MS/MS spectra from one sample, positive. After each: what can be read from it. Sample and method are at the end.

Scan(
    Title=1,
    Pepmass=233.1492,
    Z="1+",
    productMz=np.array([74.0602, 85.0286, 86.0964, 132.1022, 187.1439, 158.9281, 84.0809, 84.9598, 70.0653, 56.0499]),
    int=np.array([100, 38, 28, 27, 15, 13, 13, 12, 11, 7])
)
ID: Likely formula C10H20N2O4 ([M+H]+, ion C10H21N2O4+). Likely class: Carboxylic acids and derivatives. Elutes at 0.6 min.
Assigned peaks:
- 187.1439 C9H19N2O2+
- 132.1022 C6H14NO2+
- 86.0964 C5H12N+
- 85.0286 C4H5O2+
- 84.0809 C5H10N+
- 74.0602 C3H8NO+
- 70.0653 C4H8N+
- 56.0499 C3H6N+

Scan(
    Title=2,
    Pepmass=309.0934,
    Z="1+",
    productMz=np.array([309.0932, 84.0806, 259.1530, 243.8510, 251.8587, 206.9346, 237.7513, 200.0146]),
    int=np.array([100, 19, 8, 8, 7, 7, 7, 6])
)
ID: No confident match or formula. Elutes at 0.8 min.

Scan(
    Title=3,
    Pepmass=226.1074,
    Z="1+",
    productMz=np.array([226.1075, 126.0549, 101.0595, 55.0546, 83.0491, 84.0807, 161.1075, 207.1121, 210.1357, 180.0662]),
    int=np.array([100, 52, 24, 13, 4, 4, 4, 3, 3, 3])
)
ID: Likely formula C11H15NO4 ([M+H]+, ion C11H16NO4+). Elutes at 0.9 min.
Assigned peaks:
- 226.1075 C11H16NO4+ (precursor)
- 180.0662 C9H10NO3+
- 126.0549 C6H8NO2+
- 101.0595 C5H9O2+
- 84.0807 C5H10N+
- 83.0491 C5H7O+
- 55.0546 C4H7+
Possible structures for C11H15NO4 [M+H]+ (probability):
- 0.17 5-(3-hydroxy-2-methyl-4-oxo-1-pyridinyl)pentanoic acid, Cc1c(O)c(=O)ccn1CCCCC(=O)O
- 0.06 Cc1cc(O)cc(=O)n1CCCCC(=O)O (in silico)
- 0.77 not listed

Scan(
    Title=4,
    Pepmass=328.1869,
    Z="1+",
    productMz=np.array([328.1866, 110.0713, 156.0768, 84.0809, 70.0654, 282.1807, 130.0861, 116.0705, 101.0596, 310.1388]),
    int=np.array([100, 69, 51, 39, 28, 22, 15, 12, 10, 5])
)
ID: Ion formula probably C15H26N3O5+. Elutes at 0.4 min.
Assigned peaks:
- 328.1866 C15H26N3O5+ (precursor)
- 282.1807 C14H24N3O3+
- 156.0768 C6H10N3O2+
- 130.0861 C6H12NO2+
- 116.0705 C5H10NO2+
- 110.0713 C5H8N3+
- 101.0596 C5H9O2+
- 84.0809 C5H10N+
- 70.0654 C4H8N+

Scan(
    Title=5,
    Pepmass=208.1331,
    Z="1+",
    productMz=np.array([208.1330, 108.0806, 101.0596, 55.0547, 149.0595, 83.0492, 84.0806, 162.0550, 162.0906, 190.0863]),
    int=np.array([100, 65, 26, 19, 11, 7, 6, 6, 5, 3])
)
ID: The ion is C12H18NO2+. Elutes at 0.6 min.
Assigned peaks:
- 208.1330 C12H18NO2+ (precursor)
- 162.0906 C10H12NO+
- 149.0595 C9H9O2+
- 108.0806 C7H10N+
- 101.0596 C5H9O2+
- 84.0806 C5H10N+
- 83.0492 C5H7O+
- 55.0547 C4H7+

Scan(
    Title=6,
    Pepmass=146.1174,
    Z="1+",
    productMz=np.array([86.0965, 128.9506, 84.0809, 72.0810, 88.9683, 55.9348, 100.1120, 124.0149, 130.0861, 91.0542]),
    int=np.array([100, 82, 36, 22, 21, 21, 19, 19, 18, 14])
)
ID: The ion is C7H16NO2+. Likely class: Carboxylic acids and derivatives. Elutes at 0.8 min.
Assigned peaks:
- 130.0861 C6H12NO2+
- 100.1120 C6H14N+
- 86.0965 C5H12N+
- 84.0809 C5H10N+
- 72.0810 C4H10N+

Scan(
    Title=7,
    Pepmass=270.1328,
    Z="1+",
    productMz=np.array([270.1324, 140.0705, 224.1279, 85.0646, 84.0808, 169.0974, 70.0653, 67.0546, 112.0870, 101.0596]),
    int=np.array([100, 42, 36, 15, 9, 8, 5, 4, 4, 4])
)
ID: Ion formula probably C13H20NO5+. Elutes at 0.7 min.
Assigned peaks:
- 270.1324 C13H20NO5+ (precursor)
- 224.1279 C12H18NO3+
- 140.0705 C7H10NO2+
- 101.0596 C5H9O2+
- 85.0646 C5H9O+
- 84.0808 C5H10N+
- 70.0653 C4H8N+
- 67.0546 C5H7+

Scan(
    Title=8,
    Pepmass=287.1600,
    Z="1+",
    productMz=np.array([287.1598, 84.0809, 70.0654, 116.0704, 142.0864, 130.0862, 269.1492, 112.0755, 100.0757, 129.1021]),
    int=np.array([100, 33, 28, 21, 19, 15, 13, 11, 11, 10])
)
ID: Likely formula C13H22N2O5 ([M+H]+, ion C13H23N2O5+). Likely class: Carboxylic acids and derivatives. Elutes at 0.4 min.
Assigned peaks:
- 287.1598 C13H23N2O5+ (precursor)
- 269.1492 C13H21N2O4+
- 142.0864 C7H12NO2+
- 130.0862 C6H12NO2+
- 129.1021 C6H13N2O+
- 116.0704 C5H10NO2+
- 112.0755 C6H10NO+
- 100.0757 C5H10NO+
- 84.0809 C5H10N+
- 70.0654 C4H8N+

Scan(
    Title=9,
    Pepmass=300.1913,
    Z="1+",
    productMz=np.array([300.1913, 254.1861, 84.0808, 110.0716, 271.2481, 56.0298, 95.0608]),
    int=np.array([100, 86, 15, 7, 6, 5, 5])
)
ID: Ion formula probably C14H26N3O4+. Elutes at 1.0 min.
Assigned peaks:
- 300.1913 C14H26N3O4+ (precursor)
- 254.1861 C13H24N3O2+
- 110.0716 C5H8N3+
- 95.0608 C5H7N2+
- 84.0808 C5H10N+

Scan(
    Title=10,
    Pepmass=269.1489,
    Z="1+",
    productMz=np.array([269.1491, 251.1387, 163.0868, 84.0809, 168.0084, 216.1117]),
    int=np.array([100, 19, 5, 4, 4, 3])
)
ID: Ion formula probably C13H21N2O4+. Elutes at 1.0 min.
Assigned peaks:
- 269.1491 C13H21N2O4+ (precursor)
- 251.1387 C13H19N2O3+
- 163.0868 C9H11N2O+
- 84.0809 C5H10N+
Possible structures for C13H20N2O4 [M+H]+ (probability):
- 0.28 CC12CNCC(C)(CN(C(=O)CCC(=O)O)C1)C2=O
- 0.72 not listed

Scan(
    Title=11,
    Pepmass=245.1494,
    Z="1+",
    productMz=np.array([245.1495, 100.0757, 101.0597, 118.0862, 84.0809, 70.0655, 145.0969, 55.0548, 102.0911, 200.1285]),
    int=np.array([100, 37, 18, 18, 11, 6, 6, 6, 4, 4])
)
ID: The ion is C11H21N2O4+. Likely class: Carboxylic acids and derivatives. Elutes at 0.5 min.
Assigned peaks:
- 245.1495 C11H21N2O4+ (precursor)
- 200.1285 C10H18NO3+
- 145.0969 C6H13N2O2+
- 118.0862 C5H12NO2+
- 102.0911 C5H12NO+
- 101.0597 C5H9O2+
- 100.0757 C5H10NO+
- 84.0809 C5H10N+
- 70.0655 C4H8N+
- 55.0548 C4H7+

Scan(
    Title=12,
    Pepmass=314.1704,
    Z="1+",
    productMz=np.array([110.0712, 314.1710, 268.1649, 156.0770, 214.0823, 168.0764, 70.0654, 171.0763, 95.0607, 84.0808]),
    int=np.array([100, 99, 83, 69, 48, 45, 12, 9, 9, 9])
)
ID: Likely formula C14H23N3O5 ([M+H]+, ion C14H24N3O5+). Likely class: Carboxylic acids and derivatives. Elutes at 0.8 min.
Assigned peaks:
- 314.1710 C14H24N3O5+ (precursor)
- 268.1649 C13H22N3O3+
- 214.0823 C8H12N3O4+
- 171.0763 C7H11N2O3+
- 168.0764 C7H10N3O2+
- 156.0770 C6H10N3O2+
- 110.0712 C5H8N3+
- 95.0607 C5H7N2+
- 84.0808 C5H10N+
- 70.0654 C4H8N+

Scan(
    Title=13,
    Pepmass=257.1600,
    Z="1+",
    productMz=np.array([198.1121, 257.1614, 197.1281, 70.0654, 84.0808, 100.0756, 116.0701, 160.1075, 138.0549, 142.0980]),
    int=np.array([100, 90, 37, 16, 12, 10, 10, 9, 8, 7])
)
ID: Likely formula C11H20N4O3 ([M+H]+, ion C11H21N4O3+). Likely class: Carboxylic acids and derivatives. Elutes at 0.5 min.
Assigned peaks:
- 257.1614 C11H21N4O3+ (precursor)
- 198.1121 C10H16NO3+
- 197.1281 C10H17N2O2+
- 160.1075 C6H14N3O2+
- 142.0980 C6H12N3O+
- 138.0549 C7H8NO2+
- 116.0701 C5H10NO2+
- 100.0756 C5H10NO+
- 84.0808 C5H10N+
- 70.0654 C4H8N+
Possible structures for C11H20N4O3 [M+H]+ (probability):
- 0.20 N=C(N)NCCCCC(=O)N1CCCC1C(=O)O (in silico)
- 0.80 not listed

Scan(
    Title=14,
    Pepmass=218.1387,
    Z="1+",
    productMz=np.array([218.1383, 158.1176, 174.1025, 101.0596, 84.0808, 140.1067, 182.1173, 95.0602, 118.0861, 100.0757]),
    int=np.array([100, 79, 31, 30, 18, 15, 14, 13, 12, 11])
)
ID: The ion is C10H20NO4+. Likely class: Carboxylic acids and derivatives. Elutes at 0.4 min.
Assigned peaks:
- 218.1383 C10H20NO4+ (precursor)
- 182.1173 C10H16NO2+
- 158.1176 C8H16NO2+
- 140.1067 C8H14NO+
- 118.0861 C5H12NO2+
- 101.0596 C5H9O2+
- 100.0757 C5H10NO+
- 84.0808 C5H10N+

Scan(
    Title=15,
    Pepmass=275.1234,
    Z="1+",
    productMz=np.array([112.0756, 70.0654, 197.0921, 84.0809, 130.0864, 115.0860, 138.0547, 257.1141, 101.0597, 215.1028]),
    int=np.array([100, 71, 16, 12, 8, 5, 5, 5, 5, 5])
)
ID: Likely formula C11H18N2O6 ([M+H]+, ion C11H19N2O6+). Likely class: Carboxylic acids and derivatives. Elutes at 0.4 min.
Assigned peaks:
- 257.1141 C11H17N2O5+
- 215.1028 C9H15N2O4+
- 197.0921 C9H13N2O3+
- 138.0547 C7H8NO2+
- 130.0864 C6H12NO2+
- 115.0860 C5H11N2O+
- 112.0756 C6H10NO+
- 101.0597 C5H9O2+
- 84.0809 C5H10N+
- 70.0654 C4H8N+
Possible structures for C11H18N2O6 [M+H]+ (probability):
- 0.19 CC(=O)NCCCC(NC(=O)CCC(=O)O)C(=O)O (in silico)
- 0.05 CC(=O)NC(CCCNC(=O)CCC(=O)O)C(=O)O (in silico)
- 0.76 not listed

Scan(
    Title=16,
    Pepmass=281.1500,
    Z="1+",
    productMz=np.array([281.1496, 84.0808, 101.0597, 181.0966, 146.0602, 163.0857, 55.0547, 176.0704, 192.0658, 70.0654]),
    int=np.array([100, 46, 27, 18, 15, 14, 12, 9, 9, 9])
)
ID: The ion is C14H21N2O4+. Elutes at 0.5 min.
Assigned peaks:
- 281.1496 C14H21N2O4+ (precursor)
- 192.0658 C10H10NO3+
- 181.0966 C9H13N2O2+
- 176.0704 C10H10NO2+
- 163.0857 C9H11N2O+
- 146.0602 C9H8NO+
- 101.0597 C5H9O2+
- 84.0808 C5H10N+
- 70.0654 C4H8N+
- 55.0547 C4H7+
Possible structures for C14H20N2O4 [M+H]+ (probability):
- 0.31 2-(5-aminopentanoylamino)-3-(4-hydroxyphenyl)propanoic acid, NCCCCC(=O)NC(Cc1ccc(O)cc1)C(=O)O
- 0.08 Val-Tyr, CC(C)C(N)C(=O)NC(Cc1ccc(O)cc1)C(=O)O
- 0.61 not listed

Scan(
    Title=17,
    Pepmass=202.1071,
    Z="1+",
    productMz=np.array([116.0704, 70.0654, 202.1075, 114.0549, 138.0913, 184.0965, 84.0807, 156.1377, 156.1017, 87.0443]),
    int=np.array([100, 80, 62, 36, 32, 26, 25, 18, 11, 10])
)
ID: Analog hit: 3-hydroxypentanoyl proline | CCC(O)CC(=O)N1CCCC1C(=O)O | [M+H]+ | delta -14.0157 | -CH2. Likely C9H15NO4, observed as [M+H]+. Suggests one CH2 fewer (demethylated form or lower homolog). Treat the relationship as a lead only. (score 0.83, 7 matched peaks). Elutes at 0.6 min.
Assigned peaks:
- 202.1075 C9H16NO4+ (precursor)
- 184.0965 C9H14NO3+
- 156.1017 C8H14NO2+
- 138.0913 C8H12NO+
- 116.0704 C5H10NO2+
- 114.0549 C5H8NO2+
- 87.0443 C4H7O2+
- 70.0654 C4H8N+

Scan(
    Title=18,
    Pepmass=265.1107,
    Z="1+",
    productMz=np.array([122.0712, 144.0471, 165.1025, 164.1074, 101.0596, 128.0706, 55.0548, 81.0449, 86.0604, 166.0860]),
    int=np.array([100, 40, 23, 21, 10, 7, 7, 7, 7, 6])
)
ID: The ion is C12H17N4OS+. Likely class: Diazines. Elutes at 0.8 min.
Assigned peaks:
- 165.1025 C9H13N2O+
- 164.1074 C10H14NO+
- 144.0471 C6H10NOS+
- 122.0712 C6H8N3+
- 86.0604 C4H8NO+
- 81.0449 C4H5N2+
- 55.0548 C4H7+

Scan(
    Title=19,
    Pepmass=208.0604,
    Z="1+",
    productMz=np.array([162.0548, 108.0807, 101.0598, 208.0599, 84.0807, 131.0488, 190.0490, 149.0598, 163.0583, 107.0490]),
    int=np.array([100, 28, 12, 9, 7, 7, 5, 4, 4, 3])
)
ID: Likely formula C10H9NO4 ([M+H]+, ion C10H10NO4+). Elutes at 0.7 min.
Assigned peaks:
- 208.0599 C10H10NO4+ (precursor)
- 190.0490 C10H8NO3+
- 162.0548 C9H8NO2+
- 131.0488 C9H7O+
- 108.0807 C7H10N+

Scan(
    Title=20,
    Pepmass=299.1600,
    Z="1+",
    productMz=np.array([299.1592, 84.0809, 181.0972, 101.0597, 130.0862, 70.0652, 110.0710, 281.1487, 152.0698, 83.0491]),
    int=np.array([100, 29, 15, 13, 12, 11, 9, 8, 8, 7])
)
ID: The ion is C14H23N2O5+. Elutes at 0.5 min.
Assigned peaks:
- 299.1592 C14H23N2O5+ (precursor)
- 281.1487 C14H21N2O4+
- 181.0972 C9H13N2O2+
- 152.0698 C8H10NO2+
- 130.0862 C6H12NO2+
- 101.0597 C5H9O2+
- 84.0809 C5H10N+
- 83.0491 C5H7O+
- 70.0652 C4H8N+

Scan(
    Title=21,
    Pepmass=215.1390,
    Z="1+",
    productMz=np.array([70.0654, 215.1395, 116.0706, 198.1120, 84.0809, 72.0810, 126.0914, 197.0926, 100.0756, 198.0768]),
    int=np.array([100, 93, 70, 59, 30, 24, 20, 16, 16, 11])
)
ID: Likely formula C10H18N2O3 ([M+H]+, ion C10H19N2O3+). Elutes at 0.4 min.
Assigned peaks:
- 215.1395 C10H19N2O3+ (precursor)
- 198.1120 C10H16NO3+
- 126.0914 C7H12NO+
- 116.0706 C5H10NO2+
- 100.0756 C5H10NO+
- 84.0809 C5H10N+
- 72.0810 C4H10N+
- 70.0654 C4H8N+
Possible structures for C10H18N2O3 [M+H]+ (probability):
- 0.19 1-(5-aminopentanoyl)pyrrolidine-2-carboxylic acid, NCCCCC(=O)N1CCCC1C(=O)O (in silico)
- 0.81 not listed

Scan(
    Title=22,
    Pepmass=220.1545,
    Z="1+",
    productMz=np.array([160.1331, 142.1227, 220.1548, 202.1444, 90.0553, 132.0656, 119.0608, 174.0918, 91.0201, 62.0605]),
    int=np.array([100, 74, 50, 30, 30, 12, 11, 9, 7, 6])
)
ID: Likely formula C10H21NO4 ([M+H]+, ion C10H22NO4+). Elutes at 0.7 min.
Assigned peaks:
- 220.1548 C10H22NO4+ (precursor)
- 202.1444 C10H20NO3+
- 160.1331 C8H18NO2+
- 142.1227 C8H16NO+
- 132.0656 C5H10NO3+
- 90.0553 C3H8NO2+
- 62.0605 C2H8NO+

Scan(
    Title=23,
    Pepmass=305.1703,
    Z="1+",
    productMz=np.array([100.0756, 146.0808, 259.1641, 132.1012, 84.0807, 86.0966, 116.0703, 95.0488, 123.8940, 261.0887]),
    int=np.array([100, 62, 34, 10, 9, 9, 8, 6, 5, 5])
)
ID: Likely formula C13H24N2O6 ([M+H]+, ion C13H25N2O6+). Likely class: Carboxylic acids and derivatives. Elutes at 1.0 min.
Assigned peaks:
- 259.1641 C12H23N2O4+
- 146.0808 C6H12NO3+
- 132.1012 C6H14NO2+
- 116.0703 C5H10NO2+
- 100.0756 C5H10NO+
- 95.0488 C6H7O+
- 86.0966 C5H12N+
- 84.0807 C5H10N+
Possible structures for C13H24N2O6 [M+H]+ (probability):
- 0.05 CCC(C)C(NC(=O)C(NC(C)C(=O)O)C(C)O)C(=O)O (in silico)
- 0.05 CCC(C)C(NC(=O)C(C)NC(C(=O)O)C(C)O)C(=O)O (in silico)
- 0.90 not listed

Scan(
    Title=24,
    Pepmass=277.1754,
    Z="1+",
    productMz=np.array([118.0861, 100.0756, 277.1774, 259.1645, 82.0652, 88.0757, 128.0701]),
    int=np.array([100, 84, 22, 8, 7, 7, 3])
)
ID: Likely formula C12H24N2O5 ([M+H]+, ion C12H25N2O5+). Elutes at 0.7 min.
Assigned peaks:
- 277.1774 C12H25N2O5+ (precursor)
- 259.1645 C12H23N2O4+
- 118.0861 C5H12NO2+
- 100.0756 C5H10NO+
- 88.0757 C4H10NO+
- 82.0652 C5H8N+

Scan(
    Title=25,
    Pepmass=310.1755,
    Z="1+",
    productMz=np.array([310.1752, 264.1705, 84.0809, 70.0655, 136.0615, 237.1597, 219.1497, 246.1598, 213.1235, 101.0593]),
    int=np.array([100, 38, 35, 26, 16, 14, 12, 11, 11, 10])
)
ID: Likely formula C15H23N3O4 ([M+H]+, ion C15H24N3O4+). Elutes at 0.5 min.
Assigned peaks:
- 310.1752 C15H24N3O4+ (precursor)
- 264.1705 C14H22N3O2+
- 246.1598 C14H20N3O+
- 237.1597 C13H21N2O2+
- 219.1497 C13H19N2O+
- 213.1235 C10H17N2O3+
- 101.0593 C5H9O2+
- 84.0809 C5H10N+
- 70.0655 C4H8N+
Possible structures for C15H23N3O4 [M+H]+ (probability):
- 0.48 Pro-Pro-Pro, O=C(O)C1CCCN1C(=O)C1CCCN1C(=O)C1CCCN1
- 0.52 not listed

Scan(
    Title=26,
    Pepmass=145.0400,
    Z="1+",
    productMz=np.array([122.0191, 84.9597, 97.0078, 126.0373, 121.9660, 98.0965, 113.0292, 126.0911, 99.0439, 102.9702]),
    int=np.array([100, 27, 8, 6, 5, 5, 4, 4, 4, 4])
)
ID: Unassigned. Elutes at 0.6 min.

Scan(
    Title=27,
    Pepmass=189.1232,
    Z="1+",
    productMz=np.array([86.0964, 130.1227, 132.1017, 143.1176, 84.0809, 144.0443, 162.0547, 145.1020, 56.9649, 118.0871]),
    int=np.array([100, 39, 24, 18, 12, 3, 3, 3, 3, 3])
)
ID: Likely formula C8H16N2O3 ([M+H]+, ion C8H17N2O3+). Likely class: Carboxylic acids and derivatives. Elutes at 0.6 min.
Assigned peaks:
- 143.1176 C7H15N2O+
- 132.1017 C6H14NO2+
- 130.1227 C7H16NO+
- 86.0964 C5H12N+
- 84.0809 C5H10N+
Possible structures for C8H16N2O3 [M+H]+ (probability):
- 0.15 Gly-Ile, CCC(C)C(NC(=O)CN)C(=O)O
- 0.12 Gly-Leu, CC(C)CC(NC(=O)CN)C(=O)O
- 0.73 not listed

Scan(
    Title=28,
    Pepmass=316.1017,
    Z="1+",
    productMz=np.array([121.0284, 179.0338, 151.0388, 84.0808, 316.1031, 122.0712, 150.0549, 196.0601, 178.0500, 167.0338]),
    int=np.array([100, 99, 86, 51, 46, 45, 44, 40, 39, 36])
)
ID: Ion formula probably C13H18NO8+. Elutes at 0.4 min.
Assigned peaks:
- 316.1031 C13H18NO8+ (precursor)
- 196.0601 C9H10NO4+
- 179.0338 C9H7O4+
- 178.0500 C9H8NO3+
- 167.0338 C8H7O4+
- 151.0388 C8H7O3+
- 150.0549 C8H8NO2+
- 121.0284 C7H5O2+
- 84.0808 C5H10N+
Possible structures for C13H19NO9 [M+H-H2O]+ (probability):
- 0.12 5-N-Acetyl-9-O-acetyl-2-deoxy-2,3-didehydro-neuraminic acid, CC(=O)NC1C(O)C=C(C(=O)O)OC1C(O)C(O)COC(C)=O
- 0.88 not listed

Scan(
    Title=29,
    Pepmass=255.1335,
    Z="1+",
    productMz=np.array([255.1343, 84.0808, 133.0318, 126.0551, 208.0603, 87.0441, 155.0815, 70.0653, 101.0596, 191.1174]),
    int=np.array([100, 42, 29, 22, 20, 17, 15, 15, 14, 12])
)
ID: Likely formula C12H18N2O4 ([M+H]+, ion C12H19N2O4+). Likely class: Carboxylic acids and derivatives. Elutes at 0.4 min.
Assigned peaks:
- 255.1343 C12H19N2O4+ (precursor)
- 191.1174 C11H15N2O+
- 155.0815 C7H11N2O2+
- 126.0551 C6H8NO2+
- 101.0596 C5H9O2+
- 87.0441 C4H7O2+
- 84.0808 C5H10N+
- 70.0653 C4H8N+
Possible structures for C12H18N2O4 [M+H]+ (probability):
- 0.17 Pyridosine, Cc1cc(=O)c(O)cn1CCCCC(N)C(=O)O
- 0.07 Furosine, NC(CCCCNCC(=O)c1ccco1)C(=O)O
- 0.04 Cc1c(O)c(=O)ccn1CCCCC(N)C(=O)O
- 0.72 not listed

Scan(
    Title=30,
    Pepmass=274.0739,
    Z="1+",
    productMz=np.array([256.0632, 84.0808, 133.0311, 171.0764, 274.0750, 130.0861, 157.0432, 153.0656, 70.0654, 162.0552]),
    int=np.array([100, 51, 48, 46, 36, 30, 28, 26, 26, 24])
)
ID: Likely formula C11H15NO5S ([M+H]+, ion C11H16NO5S+). Likely class: Carboxylic acids and derivatives. Elutes at 0.6 min.
Assigned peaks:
- 274.0750 C11H16NO5S+ (precursor)
- 256.0632 C11H14NO4S+
- 162.0552 C9H8NO2+
- 133.0311 C5H9O2S+
- 130.0861 C6H12NO2+
- 84.0808 C5H10N+
- 70.0654 C4H8N+
Possible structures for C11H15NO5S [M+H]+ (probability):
- 0.16 CSCCC(NC(=O)c1ccc(CO)o1)C(=O)O (in silico)
- 0.84 not listed

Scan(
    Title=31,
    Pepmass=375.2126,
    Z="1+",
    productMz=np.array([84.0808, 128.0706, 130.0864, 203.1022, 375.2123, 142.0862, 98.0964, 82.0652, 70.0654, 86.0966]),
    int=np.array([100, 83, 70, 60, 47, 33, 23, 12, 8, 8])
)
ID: Level 4: C17H30N2O7 | [M+H]+. Elutes at 0.6 min.
Assigned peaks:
- 375.2123 C17H31N2O7+ (precursor)
- 203.1022 C8H15N2O4+
- 142.0862 C7H12NO2+
- 130.0864 C6H12NO2+
- 128.0706 C6H10NO2+
- 98.0964 C6H12N+
- 86.0966 C5H12N+
- 84.0808 C5H10N+
- 82.0652 C5H8N+
- 70.0654 C4H8N+

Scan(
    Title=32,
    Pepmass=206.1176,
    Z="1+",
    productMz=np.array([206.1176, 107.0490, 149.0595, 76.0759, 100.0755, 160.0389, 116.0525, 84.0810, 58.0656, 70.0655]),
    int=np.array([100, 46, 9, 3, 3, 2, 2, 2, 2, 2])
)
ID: The ion is C12H16NO2+. Elutes at 0.6 min.
Assigned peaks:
- 206.1176 C12H16NO2+ (precursor)
- 149.0595 C9H9O2+
- 107.0490 C7H7O+
- 100.0755 C5H10NO+
- 84.0810 C5H10N+
- 76.0759 C3H10NO+
- 58.0656 C3H8N+

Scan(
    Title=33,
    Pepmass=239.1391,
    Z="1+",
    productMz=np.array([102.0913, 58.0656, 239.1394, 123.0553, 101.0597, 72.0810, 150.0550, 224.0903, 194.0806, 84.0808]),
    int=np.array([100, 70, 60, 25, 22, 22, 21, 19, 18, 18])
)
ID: Likely formula C12H18N2O3 ([M+H]+, ion C12H19N2O3+). Elutes at 0.4 min.
Assigned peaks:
- 239.1394 C12H19N2O3+ (precursor)
- 194.0806 C10H12NO3+
- 150.0550 C8H8NO2+
- 123.0553 C6H7N2O+
- 102.0913 C5H12NO+
- 101.0597 C5H9O2+
- 84.0808 C5H10N+
- 72.0810 C4H10N+
- 58.0656 C3H8N+

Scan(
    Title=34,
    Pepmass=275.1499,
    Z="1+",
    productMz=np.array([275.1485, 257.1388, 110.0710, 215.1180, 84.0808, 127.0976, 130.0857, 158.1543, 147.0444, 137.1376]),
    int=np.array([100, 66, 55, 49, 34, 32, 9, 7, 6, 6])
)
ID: The ion is C14H19N4O2+. Elutes at 0.7 min.
Assigned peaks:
- 275.1485 C14H19N4O2+ (precursor)
- 257.1388 C14H17N4O+
- 215.1180 C13H15N2O+
- 147.0444 C9H7O2+
- 130.0857 C6H12NO2+
- 127.0976 C5H11N4+
- 110.0710 C5H8N3+
- 84.0808 C5H10N+

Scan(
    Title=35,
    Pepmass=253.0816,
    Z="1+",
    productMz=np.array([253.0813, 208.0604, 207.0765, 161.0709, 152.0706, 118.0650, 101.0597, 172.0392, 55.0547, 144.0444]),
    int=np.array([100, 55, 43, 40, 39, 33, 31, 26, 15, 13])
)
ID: Likely formula C11H12N2O5 ([M+H]+, ion C11H13N2O5+). Elutes at 0.4 min.
Assigned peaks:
- 253.0813 C11H13N2O5+ (precursor)
- 208.0604 C10H10NO4+
- 207.0765 C10H11N2O3+
- 172.0392 C10H6NO2+
- 161.0709 C9H9N2O+
- 152.0706 C8H10NO2+
- 144.0444 C9H6NO+
- 118.0650 C8H8N+
- 101.0597 C5H9O2+
- 55.0547 C4H7+
Possible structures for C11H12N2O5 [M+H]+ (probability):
- 0.10 2-[(2-aminobenzoyl)amino]butanedioic acid, Nc1ccccc1C(=O)NC(CC(=O)O)C(=O)O
- 0.90 not listed

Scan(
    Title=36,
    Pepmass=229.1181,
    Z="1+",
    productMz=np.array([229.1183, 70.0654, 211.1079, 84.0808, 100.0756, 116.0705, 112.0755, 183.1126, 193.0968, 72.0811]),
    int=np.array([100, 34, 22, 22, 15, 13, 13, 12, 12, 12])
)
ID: The ion is C10H17N2O4+. Likely class: Carboxylic acids and derivatives. Elutes at 0.4 min.
Assigned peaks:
- 229.1183 C10H17N2O4+ (precursor)
- 211.1079 C10H15N2O3+
- 193.0968 C10H13N2O2+
- 183.1126 C9H15N2O2+
- 116.0705 C5H10NO2+
- 112.0755 C6H10NO+
- 100.0756 C5H10NO+
- 84.0808 C5H10N+
- 72.0811 C4H10N+
- 70.0654 C4H8N+
Possible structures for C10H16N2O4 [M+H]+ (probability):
- 0.16 Hydroxyprolyl-Proline, O=C(O)C1CCCN1C(=O)C1CC(O)CN1
- 0.84 not listed

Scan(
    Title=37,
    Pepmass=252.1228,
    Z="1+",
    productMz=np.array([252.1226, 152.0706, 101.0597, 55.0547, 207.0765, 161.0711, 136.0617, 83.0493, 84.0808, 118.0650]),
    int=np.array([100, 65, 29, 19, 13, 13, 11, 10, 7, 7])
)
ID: The ion is C13H18NO4+. Elutes at 0.4 min.
Assigned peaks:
- 252.1226 C13H18NO4+ (precursor)
- 152.0706 C8H10NO2+
- 118.0650 C8H8N+
- 101.0597 C5H9O2+
- 84.0808 C5H10N+
- 83.0493 C5H7O+
- 55.0547 C4H7+

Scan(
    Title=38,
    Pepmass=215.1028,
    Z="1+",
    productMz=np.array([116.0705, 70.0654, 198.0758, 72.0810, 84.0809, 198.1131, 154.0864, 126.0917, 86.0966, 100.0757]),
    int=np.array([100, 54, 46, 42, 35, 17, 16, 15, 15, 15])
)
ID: Likely formula C9H14N2O4 ([M+H]+, ion C9H15N2O4+). Likely class: Carboxylic acids and derivatives. Elutes at 0.5 min.
Assigned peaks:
- 198.0758 C9H12NO4+
- 154.0864 C8H12NO2+
- 126.0917 C7H12NO+
- 116.0705 C5H10NO2+
- 100.0757 C5H10NO+
- 86.0966 C5H12N+
- 84.0809 C5H10N+
- 72.0810 C4H10N+
- 70.0654 C4H8N+
Possible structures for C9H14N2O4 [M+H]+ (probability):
- 0.16 NC(=O)CCC(=O)N1CCCC1C(=O)O (in silico)
- 0.84 not listed

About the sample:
Sample origin: Mus musculus
Instrument: Q Exactive
Sample metadata: extract: methanol-water (1:1); sleep: ad libitum; time: surgery; treatment: BBS (control); strain: C57BL/6N; latitude and longitude as deposited: 42.06 N, 87.67 W; method: C18 reverse phase, positive mode, Q Exactive; material: stool
Project: ONR Primary - Stool
